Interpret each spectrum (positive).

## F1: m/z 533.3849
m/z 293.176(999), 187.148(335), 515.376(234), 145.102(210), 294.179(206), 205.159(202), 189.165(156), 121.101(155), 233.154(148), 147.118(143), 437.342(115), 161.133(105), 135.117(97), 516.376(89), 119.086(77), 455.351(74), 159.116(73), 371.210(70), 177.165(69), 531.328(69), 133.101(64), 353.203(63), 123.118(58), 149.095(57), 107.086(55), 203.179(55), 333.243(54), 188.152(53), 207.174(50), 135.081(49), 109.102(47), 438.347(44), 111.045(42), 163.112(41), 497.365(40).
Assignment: Ion formula C32H53O6+; adduct and structure open. RT 384 s.
Peaks: 515.376: C32H51O5+ (loss of H2O); 497.365: C32H49O4+ (loss of 2 H2O); 455.351: C30H47O3+ (loss of C2H6O3); 437.342: C30H45O2+ (loss of C2H8O4); 333.243: C21H33O3+; 293.176: C17H25O4+; 233.154: C15H21O2+; 207.174: C14H23O+; 205.159: C14H21O+; 203.179: C15H23+; 189.165: C14H21+; 187.148: C14H19+; 177.165: C13H21+; 163.112: C11H15O+; 161.133: C12H17+; 159.116: C12H15+; 149.095: C10H13O+; 147.118: C11H15+; 145.102: C11H13+; 135.117: C10H15+; 135.081: C9H11O+; 133.101: C10H13+; 123.118: C9H15+; 121.101: C9H13+; 119.086: C9H11+; 111.045: C6H7O2+; 109.102: C8H13+; 107.086: C8H11+

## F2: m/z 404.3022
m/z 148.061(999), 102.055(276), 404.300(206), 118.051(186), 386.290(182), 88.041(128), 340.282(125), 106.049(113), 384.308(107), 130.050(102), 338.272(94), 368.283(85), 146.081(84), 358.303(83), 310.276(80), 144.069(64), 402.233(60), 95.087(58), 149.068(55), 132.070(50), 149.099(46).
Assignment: Likely formula C21H41NO6 ([M+H]+, ion C21H42NO6+). RT 375 s.
Peaks: 404.300: C21H42NO6+ (precursor); 386.290: C21H40NO5+ (loss of H2O); 368.283: C21H38NO4+ (loss of 2 H2O); 340.282: C20H38NO3+ (loss of CH2O2 + H2O); 338.272: C20H36NO3+ (loss of CH6O3); 310.276: C19H36NO2+ (loss of C2H6O4); 148.061: C5H10NO4+; 146.081: C6H12NO3+; 130.050: C5H8NO3+; 118.051: C4H8NO3+; 106.049: C3H8NO3+; 102.055: C4H8NO2+; 95.087: C7H11+; 88.041: C3H6NO2+

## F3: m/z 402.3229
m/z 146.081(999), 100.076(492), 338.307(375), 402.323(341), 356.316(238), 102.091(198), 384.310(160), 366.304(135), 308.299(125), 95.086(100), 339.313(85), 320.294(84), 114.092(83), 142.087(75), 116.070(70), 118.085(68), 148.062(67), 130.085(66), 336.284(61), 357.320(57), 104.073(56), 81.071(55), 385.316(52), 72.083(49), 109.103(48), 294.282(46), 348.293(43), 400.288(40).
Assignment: Ion formula C22H44NO5+; adduct and structure open. RT 382 s.
Peaks: 402.323: C22H44NO5+ (precursor); 384.310: C22H42NO4+ (loss of H2O); 366.304: C22H40NO3+ (loss of 2 H2O); 356.316: C21H42NO3+ (loss of CH2O2); 348.293: C22H38NO2+ (loss of 3 H2O); 338.307: C21H40NO2+ (loss of CH2O2 + H2O); 320.294: C21H38NO+ (loss of CH6O4); 294.282: C19H36NO+ (loss of C3H8O4); 148.062: C5H10NO4+; 146.081: C6H12NO3+; 142.087: C7H12NO2+; 130.085: C6H12NO2+; 118.085: C5H12NO2+; 116.070: C5H10NO2+; 114.092: C6H12NO+; 109.103: C8H13+; 102.091: C5H12NO+; 100.076: C5H10NO+; 95.086: C7H11+; 81.071: C6H9+

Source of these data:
Source given for the study: food metagenome
Mass spectrometer: maXis
Sample metadata: method: C18 reverse phase, positive ESI, maXis Impact HD; material: food
Data set: GFOP - Food - Plate1-26;28
Keywords: Food, Global FoodOmics, GFOP, Beverage
